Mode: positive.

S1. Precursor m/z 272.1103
{[85.0432, 14]; [107.8869, 12]; [135.0441, 44] = C8H7O2+; [152.0706, 18] = C8H10NO2+; [157.0475, 17] = C5H10NaO4+; [184.0495, 19]; [195.0650, 27] = C10H11O4+ loss of H8NNaO2; [198.0764, 15] = C9H12NO4+ loss of CH7NaO2; [231.0840, 35] = C8H16NaO6+ loss of C2H3N; [240.0843, 18] = C9H15NNaO5+ loss of CH4O; [242.1945, 15]; [249.8930, 20]; [254.1385, 25]; [269.1218, 12]; [272.1105, 1000] = C10H19NNaO6+ (precursor)}
Result: Ion C10H19NNaO6+, likely [M+Na]+ of C10H19NO6; structure open. Another ion of the same compound would help confirm this. Elutes at 1.3 min.

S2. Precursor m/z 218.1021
{[72.0814, 21]; [84.0449, 59] = C4H6NO+; [96.0449, 61] = C5H6NO+; [97.0289, 31]; [98.0605, 73] = C5H8NO+; [111.0445, 21]; [113.0601, 25]; [114.0550, 19]; [120.0809, 80] = C8H10N+ loss of CH6O5; [126.0550, 222] = C6H8NO2+ loss of C3H8O3; [128.9510, 23]; [138.0549, 1000] = C7H8NO2+ loss of C2H8O3; [140.0705, 36]; [141.0547, 19]; [144.0653, 24]; [144.9582, 110]; [146.9613, 20]; [151.0753, 34]; [158.0601, 25]; [158.0812, 74] = C7H12NO3+ loss of C2H4O2; [162.9687, 91]; [168.0654, 252] = C8H10NO3+ loss of CH6O2; [182.0812, 28]; [183.1017, 19]; [186.0760, 26]; [199.9769, 41]; [200.0917, 48] = C9H14NO4+ loss of H2O; [218.1026, 92] = C9H16NO5+ (precursor)}
Result: Ion formula C9H16NO5+; adduct and structure open. Possibly formed in the source. Elutes at 1.3 min.

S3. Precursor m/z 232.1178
{[60.0451, 81] = C2H6NO+; [84.0449, 36]; [85.0290, 51] = C4H5O2+; [85.0653, 44] = C5H9O+; [94.0657, 38]; [95.0496, 105] = C6H7O+; [98.0605, 518] = C5H8NO+; [110.0604, 44] = C6H8NO+; [111.0444, 461] = C6H7O2+; [112.0760, 61] = C6H10NO+; [113.0600, 242] = C6H9O2+; [122.0603, 50] = C7H8NO+; [123.0443, 125] = C7H7O2+; [126.0552, 46] = C6H8NO2+; [130.0863, 28]; [140.0706, 1000] = C7H10NO2+ loss of C3H8O3; [141.0546, 318] = C7H9O3+ loss of C3H9NO2; [154.0863, 89] = C8H12NO2+ loss of C2H6O3; [155.0703, 83] = C8H11O3+ loss of C2H7NO2; [158.0813, 78] = C7H12NO3+ loss of C3H6O2; [164.0706, 32]; [172.0968, 281] = C8H14NO3+ loss of C2H4O2; [173.0808, 47] = C8H13O4+ loss of C2H5NO; [182.0813, 191] = C9H12NO3+ loss of CH6O2; [196.0969, 50] = C10H14NO3+ loss of 2 H2O; [200.0917, 200] = C9H14NO4+ loss of CH4O; [214.1075, 73] = C10H16NO4+ loss of H2O; [232.1180, 838] = C10H18NO5+ (precursor)}
Result: Ion formula C10H18NO5+; adduct and structure open. Elutes at 1.4 min.

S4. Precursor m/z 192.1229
{[74.0606, 488] = C3H8NO+; [84.0450, 138] = C4H6NO+; [86.0605, 91] = C4H8NO+; [87.0446, 68] = C4H7O2+; [88.0761, 115] = C4H10NO+; [98.0605, 257] = C5H8NO+ loss of C3H10O3; [99.0444, 154] = C5H7O2+ loss of C3H11NO2; [100.0762, 101] = C5H10NO+ loss of C3H8O3; [102.0553, 175] = C4H8NO2+ loss of C4H10O2; [113.0598, 79] = C6H9O2+ loss of C2H9NO2; [114.0914, 64] = C6H12NO+ loss of C2H6O3; [118.0865, 443] = C5H12NO2+ loss of C3H6O2; [119.0493, 177]; [128.0193, 394]; [132.0656, 68] = C5H10NO3+ loss of C3H8O; [132.0887, 69]; [142.0863, 145] = C7H12NO2+ loss of CH6O2; [143.0701, 69] = C7H11O3+ loss of CH7NO; [145.9240, 70]; [146.0295, 96]; [151.9764, 75]; [156.1019, 65] = C8H14NO2+ loss of 2 H2O; [160.0968, 730] = C7H14NO3+ loss of CH4O; [168.9397, 227]; [168.9614, 83]; [174.0913, 140]; [174.1126, 321] = C8H16NO3+ loss of H2O; [192.1227, 1000] = C8H18NO4+ (precursor)}
Result: Ion C8H18NO4+, likely [M+H]+ of C8H17NO4; structure open. Elutes at 1.4 min.

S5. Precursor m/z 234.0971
{[59.0498, 13]; [60.0450, 14]; [100.0761, 16]; [110.0603, 16]; [122.0603, 31]; [125.0474, 13]; [126.0551, 18]; [138.0549, 18]; [139.0389, 22]; [140.0705, 68] = C7H10NO2+ loss of C2H6O4; [142.0863, 16]; [152.0705, 44] = C8H10NO2+ loss of CH6O4; [156.0654, 74] = C7H10NO3+ loss of C2H6O3; [164.0709, 35]; [168.0655, 160] = C8H10NO3+ loss of CH6O3; [170.0812, 22]; [180.0657, 33]; [182.0809, 46]; [184.0607, 23]; [186.0760, 1000] = C8H12NO4+ loss of CH4O2; [187.0836, 18]; [188.0915, 28]; [200.0917, 675]; [216.0868, 46] = C9H14NO5+ loss of H2O; [217.0946, 36]; [217.9344, 65]; [217.9479, 23]; [234.0973, 626] = C9H16NO6+ (precursor)}
Result: Ion C9H16NO6+, likely [M+H]+ of C9H15NO6; structure open. Elutes at 1.5 min.

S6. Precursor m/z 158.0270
{[53.0393, 79] = C4H5+; [55.0186, 10]; [56.9655, 10]; [77.0392, 91] = C6H5+ loss of H3NO2S; [78.9976, 27]; [81.0340, 28]; [95.0496, 1000] = C6H7O+ loss of HNOS; [97.0080, 124]; [105.0451, 281]; [106.9922, 229]; [111.9686, 17]; [115.9643, 14]; [116.9675, 14]; [125.0026, 588]; [130.0080, 14]; [141.0004, 785] = C6H5O2S+ loss of NH3; [148.0184, 22]; [158.0269, 12] = C6H8NO2S+ (precursor)}
Result: Ion formula C6H8NO2S+; adduct and structure open. Elutes at 1.6 min.

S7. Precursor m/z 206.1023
{[60.0451, 71] = C2H6NO+; [68.0502, 24]; [84.0450, 54] = C4H6NO+; [86.0607, 15]; [96.0448, 42] = C5H6NO+; [97.0288, 155] = C5H5O2+; [98.0606, 11]; [100.1124, 12]; [107.0494, 21]; [114.0552, 560] = C5H8NO2+ loss of C3H8O3; [126.0551, 161] = C6H8NO2+ loss of C2H8O3; [138.0549, 17]; [156.0655, 1000] = C7H10NO3+ loss of CH6O2; [174.0761, 161] = C7H12NO4+ loss of CH4O; [188.0705, 25]; [206.1023, 50] = C8H16NO5+ (precursor)}
Result: Ion formula C8H16NO5+; adduct and structure open. Elutes at 1.7 min.

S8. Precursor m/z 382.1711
{[60.0452, 77] = C2H6NO+; [83.0497, 56] = C5H7O+; [84.0450, 74] = C4H6NO+; [96.0448, 77] = C5H6NO+; [97.0289, 32]; [98.0605, 85] = C5H8NO+; [108.0446, 29]; [109.0288, 32]; [111.0444, 55] = C6H7O2+; [126.0551, 448] = C6H8NO2+; [127.0392, 50] = C6H7O3+; [129.0548, 45] = C6H9O3+; [138.0549, 1000] = C7H8NO2+; [144.0656, 397] = C6H10NO3+; [160.0969, 29]; [168.0656, 416] = C8H10NO3+; [180.0658, 41] = C9H10NO3+; [186.0761, 616] = C8H12NO4+; [204.0867, 816] = C8H14NO5+; [210.0764, 86] = C10H12NO4+; [236.0913, 28]; [254.1016, 33]; [270.0973, 98] = C12H16NO6+; [272.1118, 31]; [290.1234, 47] = C12H20NO7+ loss of C3H8O3; [296.1125, 69] = C14H18NO6+ loss of CH10O4; [332.1335, 115]; [350.1452, 51] = C14H24NO9+ loss of CH4O}
Result: Ion C15H28NO10+, likely [M+H]+ of C15H27NO10; structure open. Elutes at 1.7 min.

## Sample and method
Organism listed for the study: Synechococcus and Environmental
Acquired on: Q-Exactive HF
Preparation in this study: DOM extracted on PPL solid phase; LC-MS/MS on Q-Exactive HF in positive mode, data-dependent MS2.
Method: Q-Exactive HF, positive mode, MS2
Study: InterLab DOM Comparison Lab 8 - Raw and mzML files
Keywords: InterLab DOM Samples
